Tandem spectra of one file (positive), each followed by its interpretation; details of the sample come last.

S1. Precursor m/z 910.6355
strong (>30%): 184.0739
medium (5-30%): 86.0972 [C5H12N+] 852.5921 [C51H83NO7P+] 125.0003 [C2H6O4P+]
weak (<5%): 185.0771 853.5963
Interpretation: Fragments are those of a phosphatidylcholine. Mass fits PC 46:10, C54H88NO8P, as [M+H]+. Sum composition; the individual chains are not resolved. tR 738 s.

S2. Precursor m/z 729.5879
strong (>30%): 184.0738
medium (5-30%): 86.0972 [C5H12N+] 125.0003 [C2H6O4P+]
weak (<5%): 60.0817
Interpretation: Lipid: SM 36:2;O2 (C41H81N2O6P, [M+H]+). tR 738 s.

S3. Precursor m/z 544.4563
strong (>30%): 355.2849 [C21H39O4+] 383.3163 [C23H43O4+] 71.0864 [C5H11+]
medium (5-30%): 57.0708 [C4H9+] 155.1434 [C10H19O+] 95.0863 [C7H11+] 85.1020 [C6H13+] 81.0707 [C6H9+] 127.1122 [C8H15O+] 356.2883 67.0551 [C5H7+] 384.3198 109.1018 [C8H13+]
weak (<5%): 137.1329 [C10H17+]
Interpretation: Likely formula C31H58O6 ([M+NH4]+, ion C31H62NO6+). (p = 1.00). tR 739 s.

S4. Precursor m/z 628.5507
strong (>30%): 102.1284 593.5157 [C37H69O5+] 313.2748 [C19H37O3+] 95.0862 [C7H11+]
medium (5-30%): 355.2852 [C21H39O4+] 71.0864 [C5H11+] 85.1020 [C6H13+] 57.0708 [C4H9+] 81.0707 [C6H9+] 594.5168 69.0708 [C5H9+] 83.0863 [C6H11+] 97.1020 [C7H13+] 67.0551 [C5H7+] 109.1018 [C8H13+] 113.0963 [C7H13O+] 299.2596 [C18H35O3+] 341.3059 [C21H41O3+] 314.2779 73.0292 [C3H5O2+] 123.1176 [C9H15+] 91.0549 [C7H7+] 55.0552 [C4H7+] 89.0605 91.9307 356.2871 111.1172 [C8H15+] 93.0705 [C7H9+]
weak (<5%): 99.0811 79.0551
Interpretation: Ion formula C37H74NO6+; adduct and structure open. (p = 0.99). tR 740 s.

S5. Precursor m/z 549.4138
strong (>30%): 549.4141 [precursor]
medium (5-30%): 355.2847 57.0708 [C4H9+] 71.0864 [C5H11+] 155.1433 [C10H19O+] 95.0865 [C7H11+] 81.0707 [C6H9+] 377.2665 [C21H38NaO4+] 85.1020 [C6H13+] 91.9300 127.1122 [C8H15O+] 102.1283 383.3175
weak (<5%): 61.0468 405.2999 [C23H42NaO4+] 88.1129 356.2901 67.0550 [C5H7+] 109.1024 [C8H13+] 137.1327 [C10H17+] 69.0707 [C5H9+] 235.2440 [C17H31+] 416.8091 72.8907 79.0906
Interpretation: Likely formula C31H58O6 ([M+Na]+, ion C31H58NaO6+). (p = 0.99). tR 740 s.

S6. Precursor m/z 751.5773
strong (>30%): 751.5749 [precursor] 568.5088 86.0972 [C5H12N+] 692.5020 [C38H72NNaO6P+] 146.9820 184.0739
medium (5-30%): 569.5108 693.5035
weak (<5%): 104.1075 [C5H14NO+] 528.5143 174.0918 [C11H12NO+] 91.9329 73.8779 71.0739 81.0700
Interpretation: Likely formula C41H81N2O6P ([M+Na]+, ion C41H81N2NaO6P+). (p = 0.98). tR 742 s.

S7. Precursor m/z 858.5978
strong (>30%): 184.0738
medium (5-30%): 86.0972 [C5H12N+] 125.0003 [C2H6O4P+]
weak (<5%): 858.6043 [precursor] 185.0774 60.0817
Interpretation: Fragments are those of a phosphatidylcholine. Mass fits PC 42:8, C50H84NO8P, as [M+H]+. tR 742 s.

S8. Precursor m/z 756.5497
strong (>30%): 184.0738
medium (5-30%): 86.0972 [C5H12N+] 125.0003 [C2H6O4P+] 756.5547 [precursor] 185.0774
weak (<5%): 60.0817 104.1077
Interpretation: [M+H]+ of PC 34:3, C42H78NO8P. (p = 0.98). tR 742 s.

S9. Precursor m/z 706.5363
strong (>30%): 184.0739
medium (5-30%): 185.0775 86.0972 [C5H12N+] 186.0783 125.0003 [C2H6O4P+]
weak (<5%): 60.0817 [C3H10N+] 87.1005
Interpretation: PC 30:0, C38H76NO8P, [M+H]+; phosphatidylcholine by its class-specific fragments. tR 742 s.

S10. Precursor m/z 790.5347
strong (>30%): 184.0737 649.5200
medium (5-30%): 86.0971 [C5H12N+] 732.5560 650.5241 91.0549 [C7H7+] 81.0707 [C6H9+] 95.0862 [C7H11+] 67.0551 [C5H7+] 125.0004 [C2H6O4P+] 93.0705 [C7H9+] 79.0550 [C6H7+] 69.0708 [C5H9+]
weak (<5%): 105.0705 [C8H9+] 83.0863 [C6H11+] 131.0859 [C10H11+] 109.1017 117.0703 97.1019 733.5545 107.0860 119.0858 121.1020 60.0816
Interpretation: Ion formula C45H77NO8P+; adduct and structure open. (p = 1.00). tR 744 s.

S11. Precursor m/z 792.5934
strong (>30%): 184.0738
medium (5-30%): 86.0972 [C5H12N+] 125.0003 [C2H6O4P+] 792.5916 [precursor] 650.5233 185.0776
weak (<5%): 60.0818
Interpretation: ether phosphatidylcholine; PC O-38:6; C46H82NO7P; [M+H]+. tR 744 s.

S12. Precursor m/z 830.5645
strong (>30%): 146.9822 [C2H5NaO4P+] 184.0739 830.5695 [precursor] 86.0972 [C5H12N+] 647.5025 771.4948 [C43H73NaO8P+]
medium (5-30%): 185.0774 67.0552 [C5H7+] 91.0550 [C7H7+] 648.5063 81.0707 [C6H9+] 125.0002 95.0863 [C7H11+] 71.0738 93.0705 [C7H9+] 772.4937 [C42H72NNaO8P+] 83.0863 [C6H11+] 105.0707 [C8H9+] 69.0708 [C5H9+] 339.2906 119.0862 [C9H11+] 79.0552 [C6H7+] 91.9325
weak (<5%): 121.1021 [C9H13+] 109.1021 625.5212 97.1020 71.0865 60.0818 87.1007 107.0864 489.2397
Interpretation: Ion formula C46H82NNaO8P+; adduct and structure open. (p = 0.92). tR 745 s.

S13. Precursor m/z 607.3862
strong (>30%): 495.2683 [C30H40O4P+] 327.0786 [C18H16O4P+] 439.2061 [C26H32O4P+] 551.3305 [C34H48O4P+] 91.9309 383.1411 [C22H24O4P+] 607.3911 [precursor]
medium (5-30%): 57.0708 [C4H9+] 496.2710 552.3320 490.1176
weak (<5%): 520.8812 90.8868
Interpretation: Likely formula C38H55O4P ([M+H]+, ion C38H56O4P+). (p = 0.95). tR 747 s.
Possible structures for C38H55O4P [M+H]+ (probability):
  CC(C)(C)c1ccc(OP(=O)(Oc2ccc(C(C)(C)C)cc2C(C)(C)C)Oc2ccc(C(C)(C)C)cc2C(C)(C)C)cc1 (in silico) 0.15
  (2-tert-butylphenyl) bis(2,4-ditert-butylphenyl) phosphate, CC(C)(C)c1ccc(OP(=O)(Oc2ccccc2C(C)(C)C)Oc2ccc(C(C)(C)C)cc2C(C)(C)C)c(C(C)(C)C)c1 0.14
  other 0.71

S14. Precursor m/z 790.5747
strong (>30%): 184.0738
medium (5-30%): 86.0972 [C5H12N+] 125.0003 [C2H6O4P+] 790.5737 [precursor]
weak (<5%): 732.5543 60.0817 185.0775
Interpretation: ether phosphatidylcholine; PC O-38:7; C46H80NO7P; [M+H]+. tR 748 s.

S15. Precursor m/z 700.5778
strong (>30%): 264.2689 [C18H34N+]
medium (5-30%): 682.5626 [C40H76NO7+] 520.5103 [C34H66NO2+] 265.2725 252.2692 [C17H34N+] 184.0739 282.2792 [C18H36NO+] 502.4983 [C34H64NO+]
weak (<5%): 683.5719 82.0660 521.5135
Interpretation: HexCer 18:1;O2/16:0, C40H77NO8, [M+H]+ (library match). tR 748 s.

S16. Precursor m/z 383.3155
strong (>30%): 81.0707 [C6H9+] 95.0864 [C7H11+] 71.0862 [C5H11+] 91.9298 103.0759 [C5H11O2+] 57.0708 [C4H9+] 155.1437 [C10H19O+] 69.0707 [C5H9+] 85.1019 [C6H13+]
medium (5-30%): 247.2421 [C18H31+] 107.0861 [C8H11+] 83.0862 [C6H11+] 59.0501 [C3H7O+] 135.1178 [C10H15+] 67.0551 [C5H7+] 93.0711 [C7H9+] 137.1335 [C10H17+] 97.1021 [C7H13+] 338.3411 107.0504 [C7H7O+] 163.1495 [C12H19+] 161.0969 [C11H13O+] 265.3027 121.0386 183.0119 109.1020 [C8H13+] 56.0024
Interpretation: Ion formula C23H43O4+; adduct and structure open. May be an in-source fragment. (p = 0.92). tR 748 s.

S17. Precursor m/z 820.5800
strong (>30%): 184.0737
medium (5-30%): 86.0972 [C5H12N+] 125.0002 [C2H6O4P+] 185.0774 820.5858 [precursor] 186.0780
weak (<5%): 60.0817 [C3H10N+] 761.5793
Interpretation: Likely formula C47H82NO8P ([M+H]+, ion C47H83NO8P+). Class: Glycerophospholipids. (p = 0.98). tR 748 s.

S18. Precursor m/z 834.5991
strong (>30%): 184.0738
medium (5-30%): 86.0972 [C5H12N+] 125.0003 [C2H6O4P+] 834.6043 [precursor]
weak (<5%): 60.0817 185.0776
Interpretation: [M+H]+ of PC 40:6, C48H84NO8P (rule-based lipid annotation). tR 750 s.

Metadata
Organism: Homo sapiens
Acquired on: Q-Exactive
Preparation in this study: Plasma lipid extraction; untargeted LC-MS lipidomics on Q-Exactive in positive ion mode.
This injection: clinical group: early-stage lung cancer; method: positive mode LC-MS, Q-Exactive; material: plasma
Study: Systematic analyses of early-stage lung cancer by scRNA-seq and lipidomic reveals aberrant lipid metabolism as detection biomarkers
